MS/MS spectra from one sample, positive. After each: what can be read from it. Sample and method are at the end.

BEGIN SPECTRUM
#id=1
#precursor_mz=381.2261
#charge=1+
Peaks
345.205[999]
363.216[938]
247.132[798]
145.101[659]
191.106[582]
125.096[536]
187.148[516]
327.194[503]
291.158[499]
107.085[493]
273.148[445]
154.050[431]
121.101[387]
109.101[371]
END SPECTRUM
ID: Level 4: C21H33O6+. Observed at 4.2 min.
Annotated peaks: m/z 363.216 C21H31O5+ (loss of H2O); m/z 345.205 C21H29O4+ (loss of 2 H2O); m/z 327.194 C21H27O3+ (loss of 3 H2O); m/z 291.158 C17H23O4+ (loss of C4H10O2); m/z 247.132 C15H19O3+; m/z 191.106 C12H15O2+; m/z 187.148 C14H19+; m/z 145.101 C11H13+; m/z 125.096 C8H13O+; m/z 109.101 C8H13+; m/z 107.085 C8H11+

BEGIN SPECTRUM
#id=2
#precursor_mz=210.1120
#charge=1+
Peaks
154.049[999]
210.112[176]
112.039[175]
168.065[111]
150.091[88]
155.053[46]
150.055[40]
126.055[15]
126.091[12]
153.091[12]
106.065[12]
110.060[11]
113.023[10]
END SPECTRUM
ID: Composition C11H16NO3+; not identified further. Confidence 1.00. Observed at 4.1 min.
Annotated peaks: m/z 210.112 precursor; m/z 168.065 C8H10NO3+ (loss of C3H6); m/z 154.049 C7H8NO3+ (loss of C4H8); m/z 150.091 C9H12NO+ (loss of C2H4O2); m/z 150.055 C8H8NO2+ (loss of C3H8O); m/z 112.039 C5H6NO2+ (loss of C6H10O)

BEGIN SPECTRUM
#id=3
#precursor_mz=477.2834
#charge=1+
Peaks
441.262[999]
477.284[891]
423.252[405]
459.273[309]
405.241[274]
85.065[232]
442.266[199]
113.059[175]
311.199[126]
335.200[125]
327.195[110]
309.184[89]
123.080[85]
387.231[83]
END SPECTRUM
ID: Composition C27H41O7+; not identified further. Confidence 1.00. Observed at 4.2 min.
Annotated peaks: m/z 477.284 precursor; m/z 459.273 C27H39O6+ (loss of H2O); m/z 441.262 C27H37O5+ (loss of 2 H2O); m/z 423.252 C27H35O4+ (loss of 3 H2O); m/z 405.241 C27H33O3+ (loss of H8O4); m/z 387.231 C27H31O2+ (loss of H10O5); m/z 327.195 C21H27O3+; m/z 311.199 C21H27O2+; m/z 123.080 C8H11O+; m/z 113.059 C6H9O2+; m/z 85.065 C5H9O+

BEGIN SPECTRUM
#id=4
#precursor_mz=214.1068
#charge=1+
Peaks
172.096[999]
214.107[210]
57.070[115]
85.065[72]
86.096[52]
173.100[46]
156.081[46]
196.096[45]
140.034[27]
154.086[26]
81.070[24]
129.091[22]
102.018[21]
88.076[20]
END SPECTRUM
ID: Composition C10H16NO4+; not identified further. Confidence 1.00. Observed at 4.1 min.
Annotated peaks: m/z 214.107 precursor; m/z 196.096 C10H14NO3+ (loss of H2O); m/z 172.096 C8H14NO3+ (loss of C2H2O); m/z 86.096 C5H12N+; m/z 85.065 C5H9O+; m/z 57.070 C4H9+

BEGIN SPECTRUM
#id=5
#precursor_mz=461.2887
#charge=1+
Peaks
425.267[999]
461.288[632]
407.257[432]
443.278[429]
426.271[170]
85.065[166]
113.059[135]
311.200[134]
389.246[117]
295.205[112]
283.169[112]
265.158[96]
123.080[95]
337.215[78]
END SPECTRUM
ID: Composition C27H41O6+; not identified further. Confidence 0.98. Observed at 4.2 min.
Annotated peaks: m/z 461.288 precursor; m/z 443.278 C27H39O5+ (loss of H2O); m/z 425.267 C27H37O4+ (loss of 2 H2O); m/z 407.257 C27H35O3+ (loss of 3 H2O); m/z 389.246 C27H33O2+ (loss of H8O4); m/z 311.200 C21H27O2+; m/z 295.205 C21H27O+; m/z 283.169 C19H23O2+; m/z 123.080 C8H11O+; m/z 113.059 C6H9O2+; m/z 85.065 C5H9O+

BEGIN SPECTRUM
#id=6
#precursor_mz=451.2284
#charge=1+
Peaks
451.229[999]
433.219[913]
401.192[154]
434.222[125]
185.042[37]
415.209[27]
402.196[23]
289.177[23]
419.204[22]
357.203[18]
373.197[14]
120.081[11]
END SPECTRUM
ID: C22H36NaO8+; most likely C22H36O8 as [M+Na]+. No structure assigned. Confidence 0.98. Observed at 4.0 min.
Annotated peaks: m/z 451.229 precursor; m/z 433.219 C22H34NaO7+ (loss of H2O); m/z 185.042 C6H10NaO5+

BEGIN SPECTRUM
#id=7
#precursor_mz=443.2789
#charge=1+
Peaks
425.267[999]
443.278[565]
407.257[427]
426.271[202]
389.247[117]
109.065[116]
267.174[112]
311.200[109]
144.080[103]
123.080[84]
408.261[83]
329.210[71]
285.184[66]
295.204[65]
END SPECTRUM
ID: Composition C27H39O5+; not identified further. Confidence 1.00. Observed at 4.1 min.
Annotated peaks: m/z 443.278 precursor; m/z 425.267 C27H37O4+ (loss of H2O); m/z 407.257 C27H35O3+ (loss of 2 H2O); m/z 389.247 C27H33O2+ (loss of 3 H2O); m/z 329.210 C21H29O3+; m/z 311.200 C21H27O2+; m/z 295.204 C21H27O+; m/z 285.184 C19H25O2+; m/z 267.174 C19H23O+; m/z 123.080 C8H11O+; m/z 109.065 C7H9O+

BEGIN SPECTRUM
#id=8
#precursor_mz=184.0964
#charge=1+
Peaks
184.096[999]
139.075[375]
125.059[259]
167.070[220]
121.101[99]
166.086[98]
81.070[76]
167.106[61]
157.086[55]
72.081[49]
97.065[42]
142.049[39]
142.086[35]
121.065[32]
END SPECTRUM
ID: Composition C9H14NO3+; not identified further. Confidence 1.00. Observed at 4.1 min.
Annotated peaks: m/z 184.096 precursor; m/z 167.070 C9H11O3+ (loss of NH3); m/z 166.086 C9H12NO2+ (loss of H2O); m/z 157.086 C8H13O3+ (loss of HCN); m/z 142.086 C7H12NO2+ (loss of C2H2O); m/z 142.049 C6H8NO3+ (loss of C3H6); m/z 139.075 C8H11O2+ (loss of CH3NO); m/z 125.059 C7H9O2+ (loss of C2H5NO); m/z 121.065 C8H9O+ (loss of CH5NO2); m/z 97.065 C6H9O+ (loss of C3H5NO2); m/z 81.070 C6H9+; m/z 72.081 C4H10N+

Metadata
Species: Alternaria
Mass spectrometer: Q Exactive
Preparation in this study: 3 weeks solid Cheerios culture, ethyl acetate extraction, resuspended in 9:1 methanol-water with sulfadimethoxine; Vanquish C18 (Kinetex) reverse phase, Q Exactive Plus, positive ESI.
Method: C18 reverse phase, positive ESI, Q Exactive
Material: fungal culture extract
Time: 3 weeks
Extract: ethyl acetate
Data set: Chemical and Genetic Fungal Diversity
Keywords: LCMS, ALTERNARIA
Accession: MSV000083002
